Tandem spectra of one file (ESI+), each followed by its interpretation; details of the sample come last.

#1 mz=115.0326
{"ms2": [[44.980,512,"CHS+ loss of C3H6N2"],[56.050,30],[57.935,51],[59.990,58,"CH2NS+ loss of C3H5N"],[65.039,22],[69.933,37],[72.937,47],[73.011,1000,"C3H5S+ loss of CH2N2"],[73.934,36],[88.021,151,"C3H6NS+ loss of HCN"],[89.039,54],[115.032,459,"C4H7N2S+ precursor"]]}
Best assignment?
Likely formula C4H6N2S ([M+H]+, ion C4H7N2S+).
Chance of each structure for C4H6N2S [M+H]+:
4-methyl-1,3-thiazol-2-amine, Cc1csc(N)n1 (25%)
5-methyl-1,3-thiazol-2-amine, Cc1cnc(N)s1 (14%)
not listed (61%)

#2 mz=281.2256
{"ms2": [[81.070,154,"C6H9+"],[91.054,105,"C7H7+"],[105.069,202,"C8H9+"],[121.101,132,"C9H13+"],[129.069,177,"C10H9+"],[145.100,145],[149.131,410,"C11H17+"],[157.101,222,"C12H13+"],[159.117,125,"C12H15+"],[163.148,135,"C12H19+"],[185.132,128,"C14H17+ loss of C7H12"],[199.150,108],[211.148,142,"C16H19+ loss of C5H10"],[281.225,1000,"C21H29+ precursor"]]}
Best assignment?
Ion formula C21H29+; adduct and structure open.

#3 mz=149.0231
{"ms2": [[55.054,111],[56.943,153],[59.929,85],[65.039,1000,"C5H5+ loss of C3O3"],[79.054,190],[90.993,93],[91.053,160],[93.033,481,"C6H5O+ loss of C2O2"],[93.070,255],[101.017,69],[104.060,81],[105.070,118],[121.027,484],[149.024,217,"C8H5O3+ precursor"]]}
Which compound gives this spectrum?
Ion formula C8H5O3+; adduct and structure open.

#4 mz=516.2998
{"ms2": [[45.034,125],[126.021,151,"C2H8NO3S+"],[208.064,69,"C7H14NO4S+"],[209.133,82],[220.013,61],[227.139,74],[255.172,77],[319.239,134],[337.251,372,"C24H33O+"],[338.249,93],[461.474,83],[462.266,1000,"C26H40NO4S+ loss of 3 H2O"],[463.268,110],[485.228,83]]}
Which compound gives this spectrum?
Ion formula C26H46NO7S+; adduct and structure open. Likely class: Steroids and steroid derivatives.
Chance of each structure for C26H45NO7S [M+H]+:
taurohyocholic acid, CC(CCC(=O)NCCS(=O)(=O)O)C1CCC2C3C(O)C(O)C4CC(O)CCC4(C)C3CCC12C (15%)
CC(CCC(=O)NCCS(=O)(=O)O)C1CCC2C3(O)CCC4CC(O)CCC4(C)C3CC(O)C12C (4%)
CC(CCC(=O)NCCS(=O)(=O)O)C1CCC2C3CC(O)C4CC(O)CCC4(C)C3CC(O)C12C (3%)
not listed (78%)

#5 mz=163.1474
{"ms2": [[55.055,726,"C4H7+"],[65.038,237,"C5H5+ loss of C7H14"],[77.037,246],[79.055,548],[80.943,214],[81.070,871,"C6H9+ loss of C6H10"],[91.054,498,"C7H7+ loss of C5H12"],[93.070,899,"C7H9+ loss of C5H10"],[95.085,609,"C7H11+ loss of C5H8"],[102.952,210],[105.071,317],[107.086,1000,"C8H11+ loss of C4H8"],[121.102,253],[135.113,187]]}
Best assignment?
Ion formula C12H19+; adduct and structure open.

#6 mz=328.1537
{"ms2": [[60.080,103],[84.081,387,"C5H10N+"],[85.028,958,"C4H5O2+"],[102.091,101,"C5H12NO+"],[115.964,150],[128.070,286,"C6H10NO2+"],[131.049,161,"C9H7O+"],[141.068,201],[169.064,621,"C12H9O+"],[197.059,193,"C13H9O2+"],[199.073,535],[227.070,1000,"C14H11O3+"],[239.063,89],[269.171,172]]}
What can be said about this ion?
Likely formula C19H21NO4 ([M+H]+, ion C19H22NO4+). Likely class: Benzodioxoles.

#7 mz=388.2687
{"ms2": [[45.058,94],[60.081,385,"C3H10N+"],[81.069,119,"C6H9+"],[85.029,639,"C4H5O2+"],[93.059,91],[109.099,85],[163.148,161,"C12H19+"],[181.156,250],[199.166,110],[240.177,87],[283.190,825,"C16H27O4+"],[285.076,106],[311.183,196],[388.268,1000,"C20H38NO6+ precursor"]]}
Best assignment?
Fragments are those of a acylcarnitine. Mass fits CAR 13:1;O2, C20H37NO6, as [M+H]+.

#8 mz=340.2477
{"ms2": [[58.065,62,"C3H8N+"],[59.073,535],[60.080,112,"C3H10N+"],[69.072,71],[81.069,87,"C6H9+"],[85.028,1000,"C4H5O2+"],[95.085,225,"C7H11+"],[105.068,52],[123.079,121],[142.946,110],[179.140,109],[187.147,58],[281.172,70],[340.245,210,"C19H34NO4+ precursor"]]}
Best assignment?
Ion formula C19H34NO4+; adduct and structure open. Likely class: Fatty Acyls.

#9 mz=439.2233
{"ms2": [[127.075,22],[135.117,29],[178.084,26],[179.086,28],[204.101,511,"C12H14NO2+"],[263.156,26],[298.121,23],[340.265,27],[365.185,1000,"C22H25N2O3+ loss of C3H6O2"],[366.184,95],[379.205,26],[439.221,229,"C25H31N2O5+ precursor"]]}
Which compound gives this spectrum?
Likely formula C25H30N2O5 ([M+H]+, ion C25H31N2O5+). Likely class: Carboxylic acids and derivatives.
Chance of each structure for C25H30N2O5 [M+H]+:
CCOC(=O)C(CCc1ccccc1)NC1CCc2ccccc2N(CC(=O)OC)C1=O (in silico) (19%)
not listed (81%)

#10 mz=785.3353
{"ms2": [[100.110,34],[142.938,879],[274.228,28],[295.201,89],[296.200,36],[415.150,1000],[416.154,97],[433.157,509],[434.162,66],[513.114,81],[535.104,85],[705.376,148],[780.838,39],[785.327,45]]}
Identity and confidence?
Unassigned.

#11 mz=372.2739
{"ms2": [[57.070,563,"C4H9+"],[60.081,459,"C3H10N+"],[69.070,208,"C5H9+"],[71.086,129,"C5H11+"],[81.070,151,"C6H9+"],[85.028,840,"C4H5O2+"],[95.085,274,"C7H11+"],[101.059,130,"C5H9O2+"],[117.069,168,"C9H9+"],[151.147,385],[169.158,165,"C11H21O+"],[193.083,119],[256.212,141],[372.272,1000,"C20H38NO5+ precursor"]]}
Which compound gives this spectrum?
Lipid: CAR 13:1;O (C20H37NO5, [M+H]+).

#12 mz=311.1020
{"ms2": [[67.055,127,"C5H7+"],[71.049,91,"C4H7O+"],[81.071,286,"C6H9+"],[83.086,131],[93.069,95,"C7H9+"],[95.086,143],[105.070,98,"C8H9+"],[107.085,100],[109.100,215],[121.101,159],[275.200,109],[278.067,239,"C16H10N2O3+•"],[293.090,1000,"C17H13N2O3+ loss of H2O"],[293.211,123]]}
What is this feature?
Likely formula C17H14N2O4 ([M+H]+, ion C17H15N2O4+).

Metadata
Organism or sample type: Homo sapiens
Mass spectrometer: 6545 Q-TOF LC/MS
Study: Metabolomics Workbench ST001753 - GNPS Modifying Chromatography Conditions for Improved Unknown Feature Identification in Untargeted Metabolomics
Tags: GNPS
